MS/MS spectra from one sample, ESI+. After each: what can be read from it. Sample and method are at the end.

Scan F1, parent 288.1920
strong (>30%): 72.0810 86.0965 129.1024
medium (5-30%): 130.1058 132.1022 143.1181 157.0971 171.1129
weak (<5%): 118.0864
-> Level 3: related to the [M+H]+ ion of ValylIsoleucine, CCC(C)C(NC(=O)C(N)C(C)C)C(=O)O, with +C2H3NO (+57.0215 Da). Formula C13H25N3O4, [M+H]+. The formula is firmer than the structure. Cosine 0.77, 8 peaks. Retention time: 2.1 min.
Peak formulas, by exact mass: 72.0810 = C4H10N+; 86.0965 = C5H12N+; 129.1024 = C6H13N2O+; 132.1022 = C6H14NO2+; 143.1181 = C7H15N2O+

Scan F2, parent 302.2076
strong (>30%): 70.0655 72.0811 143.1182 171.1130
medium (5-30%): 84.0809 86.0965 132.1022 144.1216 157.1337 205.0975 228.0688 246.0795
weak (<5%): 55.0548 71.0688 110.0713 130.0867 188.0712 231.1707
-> C14H28N3O4+; most likely C14H27N3O4 as [M+H]+. No structure assigned. Retention time: 2.1 min.
Candidates for C14H27N3O4 [M+H]+, with the chance of each: Ala-Val-Ile, CCC(C)C(NC(=O)C(NC(=O)C(C)N)C(C)C)C(=O)O 0.17; Ala-Val-Leu, CC(C)CC(NC(=O)C(NC(=O)C(C)N)C(C)C)C(=O)O 0.12; something else 0.71
Peak formulas, by exact mass: 70.0655 = C4H8N+; 72.0811 = C4H10N+; 84.0809 = C5H10N+; 86.0965 = C5H12N+; 132.1022 = C6H14NO2+; 143.1182 = C7H15N2O+; 157.1337 = C8H17N2O+; 171.1130 = C8H15N2O2+; 231.1707 = C11H23N2O3+ loss of C3H5NO

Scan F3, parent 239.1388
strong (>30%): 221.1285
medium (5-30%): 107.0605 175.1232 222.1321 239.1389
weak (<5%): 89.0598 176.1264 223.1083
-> C12H19N2O3+; most likely C12H18N2O3 as [M+H]+. No structure assigned. Likely class: Carboxylic acids and derivatives. Retention time: 2.2 min.
Peak formulas, by exact mass: 107.0605 = C6H7N2+; 175.1232 = C11H15N2+ loss of CH2O2 + H2O; 221.1285 = C12H17N2O2+ loss of H2O; 239.1389 = C12H19N2O3+ (precursor)

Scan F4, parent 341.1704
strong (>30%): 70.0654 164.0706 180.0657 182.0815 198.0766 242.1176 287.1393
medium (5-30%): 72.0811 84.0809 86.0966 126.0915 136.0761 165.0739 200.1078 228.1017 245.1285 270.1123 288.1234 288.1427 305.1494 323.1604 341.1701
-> The ion is C16H25N2O6+. Retention time: 2.2 min.
Peak formulas, by exact mass: 70.0654 = C4H8N+; 72.0811 = C4H10N+; 84.0809 = C5H10N+; 86.0966 = C5H12N+; 126.0915 = C7H12NO+; 136.0761 = C8H10NO+; 164.0706 = C9H10NO2+; 180.0657 = C9H10NO3+; 182.0815 = C9H12NO3+; 198.0766 = C9H12NO4+; 200.1078 = C13H14NO+; 228.1017 = C14H14NO2+; 242.1176 = C15H16NO2+ loss of CH9NO4; 245.1285 = C14H17N2O2+ loss of C2H8O4; 270.1123 = C16H16NO3+ loss of H9NO3; 287.1393 = C16H19N2O3+ loss of 3 H2O; 288.1234 = C16H18NO4+ loss of 2 H2O + NH3; 305.1494 = C16H21N2O4+ loss of 2 H2O; 323.1604 = C16H23N2O5+ loss of H2O; 341.1701 = C16H25N2O6+ (precursor)

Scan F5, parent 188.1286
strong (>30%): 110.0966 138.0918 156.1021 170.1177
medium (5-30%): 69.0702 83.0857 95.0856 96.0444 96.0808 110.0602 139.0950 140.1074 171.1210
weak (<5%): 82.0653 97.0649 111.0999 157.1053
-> The ion is C9H18NO3+. Retention time: 2.2 min.
Peak formulas, by exact mass: 69.0702 = C5H9+; 83.0857 = C6H11+; 95.0856 = C7H11+ loss of C2H7NO3; 96.0444 = C5H6NO+ loss of C4H12O2; 96.0808 = C6H10N+ loss of C3H8O3; 97.0649 = C6H9O+ loss of C3H9NO2; 110.0602 = C6H8NO+ loss of C3H10O2; 110.0966 = C7H12N+ loss of C2H6O3; 138.0918 = C8H12NO+ loss of CH6O2; 140.1074 = C8H14NO+ loss of CH4O2; 156.1021 = C8H14NO2+ loss of CH4O; 170.1177 = C9H16NO2+ loss of H2O
